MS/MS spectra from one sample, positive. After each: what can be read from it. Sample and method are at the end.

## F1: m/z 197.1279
70.065   33% (C4H8N+) / 93.044   5% (C5H5N2+) / 95.060   3% / 98.060   100% (C5H8NO+ (loss of C5H9NO)) / 121.039   22% / 126.054   22% (C6H8NO2+ (loss of C4H9N)) / 139.050   14% (C6H7N2O2+ (loss of C4H10)) / 153.102   2% / 179.081   6%
ID: Ion formula C10H17N2O2+; adduct and structure open. Class: Carboxylic acids and derivatives. Estimated probability 0.99. Eluted at 196 s. Collision energy 35.
Chance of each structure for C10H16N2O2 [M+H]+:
2-(pyrrolidine-1-carbonyl)pyrrolidine-1-carbaldehyde, O=CN1CCCC1C(=O)N1CCCC1: 0.14
1-(2-oxo-2-pyrrolidin-1-ylethyl)pyrrolidin-2-one, O=C(CN1CCCC1=O)N1CCCC1: 0.03
other: 0.83

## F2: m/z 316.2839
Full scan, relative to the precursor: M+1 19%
67.054   7% (C5H7+) / 69.069   33% (C5H9+) / 81.069   19% (C6H9+) / 83.085   40% (C6H11+) / 95.085   21% (C7H11+) / 97.101   39% (C7H13+) / 107.085   7% (C8H11+) / 109.101   10% (C8H13+) / 111.116   11% (C8H15+) / 119.085   8% (C9H11+) / 133.101   7% (C10H13+) / 245.226   13% (C18H29+ (loss of H9NO3)) / 263.236   16% (C18H31O+ (loss of 2 H2O + NH3)) / 316.284   100% (C18H38NO3+ precursor)
ID: Ion formula C18H38NO3+; adduct and structure open. Estimated probability 1.00. Eluted at 196 s. Collision energy 35.
Chance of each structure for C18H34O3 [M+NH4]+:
FA 18:1+1O, CCCCCCCCC1OC1CCCCCCCC(=O)O: 0.49
other: 0.51

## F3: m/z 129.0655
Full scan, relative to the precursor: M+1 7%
55.054   21% / 56.013   77% (C2H2NO+ (loss of C3H7NO)) / 58.065   100% (C3H8N+ (loss of C2HNO2)) / 62.025   11% / 69.033   63% (C4H5O+ (loss of CH4N2O)) / 83.881   10% / 84.044   77% (C4H6NO+ (loss of CH3NO)) / 86.060   72% (C4H8NO+ (loss of HNCO)) / 129.066   22% (C5H9N2O2+ precursor)
ID: [M+H]+ of 5,6-dihydro thymine (C5H8N2O2); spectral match. CC1CNC(=O)NC1=O Regioisomers cannot be ruled out by MS2. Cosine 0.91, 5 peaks. Eluted at 196 s. Collision energy 35.

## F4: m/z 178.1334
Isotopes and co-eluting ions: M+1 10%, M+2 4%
70.065   1% (C4H8N+) / 88.021   1% / 91.054   2% (C7H7+ (loss of C3H9N3)) / 108.080   2% (C7H10N+ (loss of C3H6N2)) / 119.049   1% / 135.091   2% (C8H11N2+ (loss of C2H5N)) / 137.107   2% (C8H13N2+ (loss of C2H3N)) / 161.107   1% (C10H13N2+ (loss of NH3)) / 176.118   1% / 178.133   100% (C10H16N3+ precursor)
ID: Ion formula C10H16N3+; adduct and structure open. Estimated probability 0.99. Eluted at 197 s. Collision energy 35.

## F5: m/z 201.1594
52.030   6% / 55.054   12% (C4H7+) / 74.096   22% (C4H12N+) / 101.059   6% (C5H9O2+) / 101.107   17% (C5H13N2+) / 102.091   7% (C5H12NO+ (loss of C5H9NO)) / 109.028   6% (C6H5O2+ (loss of C4H16N2)) / 130.904   7% / 201.159   100% (C10H21N2O2+ precursor)
ID: Ion formula C10H21N2O2+; adduct and structure open. Estimated probability 0.90. Eluted at 198 s. Collision energy 35.

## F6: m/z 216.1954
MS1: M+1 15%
55.054   100% (C4H7+) / 69.070   83% (C5H9+) / 81.070   30% (C6H9+) / 83.085   51% (C6H11+) / 95.085   37% (C7H11+) / 97.101   48% (C7H13+) / 163.148   84% (C12H19+ (loss of 2 H2O + NH3)) / 181.158   58% (C12H21O+ (loss of H2O + NH3)) / 216.195   34% (C12H26NO2+ precursor)
ID: Ion formula C12H26NO2+; adduct and structure open. Estimated probability 1.00. Eluted at 199 s. Collision energy 35.

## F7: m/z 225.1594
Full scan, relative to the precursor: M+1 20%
95.060   16% (C5H7N2+) / 96.068   28% / 109.076   12% (C6H9N2+) / 110.083   5% / 131.872   4% / 171.798   5% / 174.086   5% / 176.084   6% / 179.154   27% (C11H19N2+ (loss of CH2O2)) / 207.149   96% (C12H19N2O+ (loss of H2O)) / 211.799   5% / 225.159   100% (C12H21N2O2+ precursor)
ID: C12H21N2O2+; most likely C12H20N2O2 as [M+H]+. No structure assigned. Estimated probability 0.98. Eluted at 200 s. Collision energy 35.
Chance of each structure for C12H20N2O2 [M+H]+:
8-(1-methylimidazol-2-yl)octanoic acid, Cn1ccnc1CCCCCCCC(=O)O: 0.50
other: 0.50

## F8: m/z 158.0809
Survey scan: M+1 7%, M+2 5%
51.010   3% / 55.018   28% (C3H3O+) / 56.049   24% (C3H6N+) / 57.033   4% / 70.065   49% (C4H8N+ (loss of C3H4O3)) / 71.049   5% (C4H7O+ (loss of C3H5NO2)) / 98.060   100% (C5H8NO+ (loss of C2H4O2)) / 99.044   5% (C5H7O2+ (loss of C2H5NO)) / 112.075   10% (C6H10NO+ (loss of CH2O2)) / 116.070   43% (C5H10NO2+ (loss of C2H2O)) / 158.081   7% (C7H12NO3+ precursor)
ID: Ion formula C7H12NO3+; adduct and structure open. Estimated probability 1.00. Eluted at 201 s. Collision energy 35.

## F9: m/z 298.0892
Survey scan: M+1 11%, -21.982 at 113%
87.044   13% (C4H7O2+) / 118.968   5% / 137.154   5% / 159.889   5% / 208.057   12% (C8H11NNaO4+ (loss of C3H6O3)) / 226.068   42% (C8H13NNaO5+ (loss of C3H4O2)) / 262.981   6% / 298.089   100% (C11H17NNaO7+ precursor)
ID: Ion formula C11H17NNaO7+; adduct and structure open. Estimated probability 0.98. Eluted at 201 s. Collision energy 35.
Chance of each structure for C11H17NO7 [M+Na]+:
CC(O)=NC1C2OCC(O2)C(O)C1OC(C)C(=O)O: 0.11
other: 0.89

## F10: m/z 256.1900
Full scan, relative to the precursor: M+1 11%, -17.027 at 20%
65.046   8% / 83.049   10% (C5H7O+) / 86.096   14% (C5H12N+) / 89.060   17% / 94.065   13% (C6H8N+) / 100.069   8% / 112.075   11% (C6H10NO+) / 126.053   8% / 136.075   21% (C8H10NO+) / 178.158   24% (C12H20N+ (loss of C2H6O3)) / 220.169   21% (C14H22NO+ (loss of 2 H2O)) / 236.128   10% / 238.180   36% (C14H24NO2+ (loss of H2O)) / 256.190   100% (C14H26NO3+ precursor)
ID: Ion formula C14H26NO3+; adduct and structure open. Estimated probability 1.00. Eluted at 202 s. Collision energy 35.

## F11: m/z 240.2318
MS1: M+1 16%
57.070   13% (C4H9+) / 85.101   10% (C6H13+) / 91.900   8% / 95.085   11% (C7H11+) / 117.907   7% / 174.844   7% / 176.838   7% / 240.232   100% (C15H30NO+ precursor)
ID: Ion formula C15H30NO+; adduct and structure open. Estimated probability 0.94. Eluted at 202 s. Collision energy 35.

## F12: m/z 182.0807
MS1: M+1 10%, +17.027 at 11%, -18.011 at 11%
80.049   5% (C5H6N+) / 90.100   4% / 126.055   15% (C6H8NO2+ (loss of C3H4O)) / 136.075   100% (C8H10NO+ (loss of CH2O2)) / 142.870   4% / 164.070   51% (C9H10NO2+ (loss of H2O)) / 175.818   4% / 182.081   13% (C9H12NO3+ precursor)
ID: C9H12NO3+; most likely C9H11NO3 as [M+H]+. No structure assigned. Estimated probability 0.96. Eluted at 204 s. Collision energy 35.

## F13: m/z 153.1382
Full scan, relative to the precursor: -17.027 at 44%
55.054   2% / 70.065   2% / 72.080   100% (C4H10N+ (loss of C5H7N)) / 79.054   2% / 82.065   16% (C5H8N+ (loss of C4H9N)) / 84.081   3% / 94.065   9% (C6H8N+ (loss of C3H9N)) / 108.080   3% / 136.112   24% (C9H14N+ (loss of NH3)) / 153.138   5% (C9H17N2+ precursor)
ID: Ion formula C9H17N2+; adduct and structure open. Estimated probability 1.00. Eluted at 204 s. Collision energy 35.

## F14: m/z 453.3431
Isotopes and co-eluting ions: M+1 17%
100.112   27% (C6H14N+) / 182.153   9% (C11H20NO+) / 209.164   15% (C12H21N2O+) / 210.148   21% (C12H20NO2+) / 226.190   6% (C12H24N3O+) / 326.280   8% (C18H36N3O2+) / 336.227   11% (C18H30N3O3+) / 377.332   5% / 379.159   5% / 395.362   7% / 403.965   5% / 435.333   32% (C24H43N4O3+ (loss of H2O)) / 451.398   5% / 453.343   100% (C24H45N4O4+ precursor)
ID: Ion formula C24H45N4O4+; adduct and structure open. Estimated probability 1.00. Eluted at 208 s. Collision energy 35.

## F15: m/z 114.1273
55.018   7% / 55.054   100% (C4H7+ (loss of C3H9N)) / 83.085   42% (C6H11+ (loss of CH5N)) / 105.030   7% / 110.145   6% / 114.127   36% (C7H16N+ precursor)
ID: Ion formula C7H16N+; adduct and structure open. Class: Organonitrogen compounds. Estimated probability 1.00. Eluted at 214 s. Collision energy 35.

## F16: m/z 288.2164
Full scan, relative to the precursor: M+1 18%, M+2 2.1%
71.085   3% / 88.112   4% / 95.085   5% (C7H11+) / 119.085   3% / 137.096   3% / 140.106   3% / 154.122   9% (C9H16NO+) / 172.133   9% (C9H18NO2+) / 210.185   5% (C13H24NO+ (loss of C2H6O3)) / 228.195   100% (C13H26NO2+ (loss of C2H4O2)) / 288.216   75% (C15H30NO4+ precursor)
ID: Ion formula C15H30NO4+; adduct and structure open. Estimated probability 1.00. Eluted at 214 s. Collision energy 35.

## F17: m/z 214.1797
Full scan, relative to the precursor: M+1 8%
55.054   7% (C4H7+) / 56.049   4% / 57.070   4% (C4H9+) / 67.054   5% (C5H7+) / 69.070   9% (C5H9+) / 70.065   7% (C4H8N+) / 81.070   7% (C6H9+) / 82.984   3% / 95.085   11% (C7H11+) / 154.158   100% (C10H20N+ (loss of C2H4O2)) / 214.180   48% (C12H24NO2+ precursor)
ID: Ion formula C12H24NO2+; adduct and structure open. Estimated probability 1.00. Eluted at 215 s. Collision energy 35.

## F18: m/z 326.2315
59.049   17% (C3H7O+) / 64.928   14% / 88.112   36% (C5H14N+) / 186.221   100% (C12H28N+) / 197.957   14% / 326.233   35% (C18H32NO4+ precursor)
ID: Ion formula C18H32NO4+; adduct and structure open. Estimated probability 0.92. Eluted at 217 s. Collision energy 35.
Chance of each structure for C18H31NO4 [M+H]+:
Bisoprolol, CC(C)NCC(O)COc1ccc(COCCOC(C)C)cc1: 0.30
other: 0.70

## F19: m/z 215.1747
69.070   12% (C5H9+) / 70.065   40% (C4H8N+) / 74.096   9% (C4H12N+) / 98.060   92% (C5H8NO+) / 98.984   12% / 110.096   9% (C7H12N+) / 126.054   19% / 129.892   9% / 139.015   10% / 152.143   36% (C10H18N+ (loss of CH5NO2)) / 197.164   9% (C11H21N2O+ (loss of H2O)) / 198.148   18% (C11H20NO2+ (loss of NH3)) / 215.175   100% (C11H23N2O2+ precursor)
ID: C11H23N2O2+; most likely C11H22N2O2 as [M+H]+. No structure assigned. Estimated probability 0.84. Eluted at 218 s. Collision energy 35.

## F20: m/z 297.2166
72.080   100% (C4H10N+) / 73.899   11% / 73.956   11% / 81.070   14% (C6H9+) / 95.085   16% (C7H11+) / 183.137   17% (C11H19O2+) / 223.872   13% / 242.199   11% / 251.236   13% / 279.206   38% (C16H27N2O2+ (loss of H2O)) / 279.232   13% / 280.190   34% (C16H26NO3+ (loss of NH3)) / 297.217   29% (C16H29N2O3+ precursor)
ID: Ion formula C16H29N2O3+; adduct and structure open. Estimated probability 0.99. Eluted at 219 s. Collision energy 35.
Chance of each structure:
Moxisylyte, CC(=O)Oc1cc(C(C)C)c(OCCN(C)C)cc1C as [M+NH4]+: 0.05
C=C(CCCCCC(=O)O)C(=C)CC(=O)NCCCCN as [M+H]+ (in silico): 0.05
other: 0.90

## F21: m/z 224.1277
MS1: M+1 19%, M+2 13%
109.052   33% (C6H7NO+•) / 122.059   20% (C7H8NO+) / 123.068   14% (C7H9NO+•) / 164.107   13% (C10H14NO+ (loss of C2H4O2)) / 178.122   39% (C11H16NO+ (loss of CH2O2)) / 206.117   100% (C12H16NO2+ (loss of H2O)) / 224.127   78% (C12H18NO3+ precursor)
ID: Ion formula C12H18NO3+; adduct and structure open. Estimated probability 1.00. Eluted at 222 s. Collision energy 35.

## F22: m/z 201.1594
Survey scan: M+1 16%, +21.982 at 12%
55.054   14% (C4H7+) / 57.070   6% (C4H9+) / 89.868   5% / 94.093   5% / 97.125   5% / 107.086   6% (C8H11+ (loss of C2H10N2O2)) / 113.886   6% / 124.112   8% (C8H14N+ (loss of C2H7NO2)) / 183.149   6% (C10H19N2O+ (loss of H2O)) / 184.133   8% (C10H18NO2+ (loss of NH3)) / 201.159   100% (C10H21N2O2+ precursor)
ID: Ion formula C10H21N2O2+; adduct and structure open. Estimated probability 0.90. Eluted at 224 s. Collision energy 35.

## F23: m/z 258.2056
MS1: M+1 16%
55.054   6% (C4H7+) / 62.887   5% / 67.054   6% (C5H7+) / 69.069   7% (C5H9+) / 81.069   5% (C6H9+) / 86.096   14% (C5H12N+) / 93.070   4% (C7H9+) / 102.045   4% / 112.075   10% (C6H10NO+) / 124.013   4% / 175.039   5% / 222.185   7% (C14H24NO+ (loss of 2 H2O)) / 240.195   14% (C14H26NO2+ (loss of H2O)) / 258.206   100% (C14H28NO3+ precursor)
ID: Ion formula C14H28NO3+; adduct and structure open. Estimated probability 0.99. Eluted at 228 s. Collision energy 35.

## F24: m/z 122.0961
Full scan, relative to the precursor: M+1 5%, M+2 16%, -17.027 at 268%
79.054   14% (C6H7+ (loss of C2H5N)) / 95.049   18% / 103.054   13% / 105.044   2% / 105.069   100% (C8H9+ (loss of NH3))
ID: Phenethylamine, C8H11N, [M+H]+, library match (level 2). SMILES NCCc1ccccc1. Eluted at 229 s. Collision energy 35.

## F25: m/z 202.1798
55.054   14% (C4H7+) / 69.070   12% (C5H9+) / 83.085   13% (C6H11+) / 102.091   7% (C5H12NO+) / 129.984   7% / 142.158   100% (C9H20N+ (loss of C2H4O2)) / 165.843   6% / 202.179   12% (C11H24NO2+ precursor)
ID: C11H24NO2+; most likely C11H23NO2 as [M+H]+. No structure assigned. Estimated probability 0.98. Eluted at 229 s. Collision energy 35.

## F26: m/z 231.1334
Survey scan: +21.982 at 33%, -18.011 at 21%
70.065   100% (C4H8N+) / 112.075   92% (C6H10NO+) / 115.086   12% (C5H11N2O+) / 175.107   18% (C7H15N2O3+ (loss of C3H4O)) / 187.110   11%
ID: C10H19N2O4+; most likely C10H18N2O4 as [M+H]+. No structure assigned. Class: Carboxylic acids and derivatives. Estimated probability 0.97. Eluted at 231 s. Collision energy 35.
Chance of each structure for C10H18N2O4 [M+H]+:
CCC(=O)NCCCC(NC(C)=O)C(=O)O (in silico): 0.09
CCC(=O)NC(CCCNC(C)=O)C(=O)O (in silico): 0.07
other: 0.84

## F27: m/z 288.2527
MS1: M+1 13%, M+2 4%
69.070   19% (C5H9+) / 81.069   21% (C6H9+) / 95.085   30% (C7H11+) / 97.101   25% (C7H13+) / 106.977   18% / 111.013   16% / 121.100   25% (C9H13+) / 217.195   43% (C16H25+ (loss of H9NO3)) / 220.275   15% / 235.205   28% (C16H27O+ (loss of 2 H2O + NH3)) / 253.216   29% (C16H29O2+ (loss of H2O + NH3)) / 288.252   100% (C16H34NO3+ precursor)
ID: Ion formula C16H34NO3+; adduct and structure open. Estimated probability 0.99. Eluted at 232 s. Collision energy 35.

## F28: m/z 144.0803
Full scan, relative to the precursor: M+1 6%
91.054   7% (C7H7+ (loss of C3H3N)) / 115.054   14% (C9H7+ (loss of CH3N)) / 117.057   6% (C8H7N+•) / 117.069   20% (C9H9+ (loss of HCN)) / 127.054   5% (C10H7+ (loss of NH3)) / 144.080   100% (C10H10N+ precursor)
ID: Ion formula C10H10N+; adduct and structure open. Estimated probability 1.00. Eluted at 241 s. Collision energy 35.

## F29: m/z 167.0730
51.040   7% / 59.049   8% (C3H7O+) / 62.990   35% (CH3OS+) / 73.010   18% (C3H5S+ (loss of C3H10O3)) / 84.959   19% / 89.005   17% (C3H5OS+ (loss of C3H10O2)) / 91.021   100% (C3H7OS+ (loss of C3H8O2)) / 138.021   7% / 149.063   75% (C6H13O2S+ (loss of H2O)) / 167.073   37% (C6H15O3S+ precursor)
ID: C6H15O3S+; most likely C6H14O3S as [M+H]+. No structure assigned. Estimated probability 0.99. Eluted at 241 s. Collision energy 35.
Chance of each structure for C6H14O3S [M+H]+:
3-(3-hydroxypropylsulfinyl)propan-1-ol, O=S(CCCO)CCCO (in silico): 0.09
1-(2-hydroxypropylsulfinyl)propan-2-ol, CC(O)CS(=O)CC(C)O: 0.05
3-(3-hydroxypropylsulfanyl)propane-1,2-diol, OCCCSCC(O)CO (in silico): 0.03
other: 0.83

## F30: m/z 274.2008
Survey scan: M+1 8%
57.070   4% / 86.935   5% / 95.085   6% (C7H11+) / 140.106   5% (C8H14NO+) / 158.117   6% (C8H16NO2+) / 196.169   5% (C12H22NO+ (loss of C2H6O3)) / 212.187   4% / 214.180   100% (C12H24NO2+ (loss of C2H4O2)) / 274.201   55% (C14H28NO4+ precursor)
ID: Ion formula C14H28NO4+; adduct and structure open. Estimated probability 1.00. Eluted at 244 s. Collision energy 35.

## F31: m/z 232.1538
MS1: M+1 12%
60.080   8% (C3H10N+) / 85.028   100% (C4H5O2+) / 173.080   8% (C8H13O4+ (loss of C3H9N)) / 232.154   18% (C11H22NO4+ precursor)
ID: Lipid: CAR 4:0 (C11H21NO4, [M+H]+). Branching and the place of the chain on the backbone are not determined. Eluted at 249 s. Collision energy 35.

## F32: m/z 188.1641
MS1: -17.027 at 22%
55.054   6% (C4H7+) / 69.070   20% (C5H9+) / 87.937   4% / 111.147   5% / 126.108   4% / 128.143   100% (C8H18N+ (loss of C2H4O2)) / 188.163   7% (C10H22NO2+ precursor)
ID: C10H22NO2+; most likely C10H21NO2 as [M+H]+. No structure assigned. Class: Carboxylic acids and derivatives. Estimated probability 0.99. Eluted at 252 s. Collision energy 35.

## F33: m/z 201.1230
59.060   100% (C2H7N2+) / 70.065   33% (C4H8N+) / 72.080   6% (C4H10N+) / 110.974   2% / 113.963   3% / 143.081   32% (C6H11N2O2+ (loss of C3H6O)) / 184.169   3%
ID: Ion formula C9H17N2O3+; adduct and structure open. Estimated probability 0.99. Eluted at 255 s. Collision energy 35.

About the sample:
Organism: Homo sapiens
Mass spectrometer: Obitrap ID-X Tribrid
Study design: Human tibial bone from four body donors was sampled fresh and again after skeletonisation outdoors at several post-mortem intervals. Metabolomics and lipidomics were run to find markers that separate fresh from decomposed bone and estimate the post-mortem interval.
Sample metadata: material: tibial bone; method: HILIC, positive ESI, metabolomics; clinical group: deceased body donor; decomposition stage: Skeletonised; time: 872 days post-mortem
Study: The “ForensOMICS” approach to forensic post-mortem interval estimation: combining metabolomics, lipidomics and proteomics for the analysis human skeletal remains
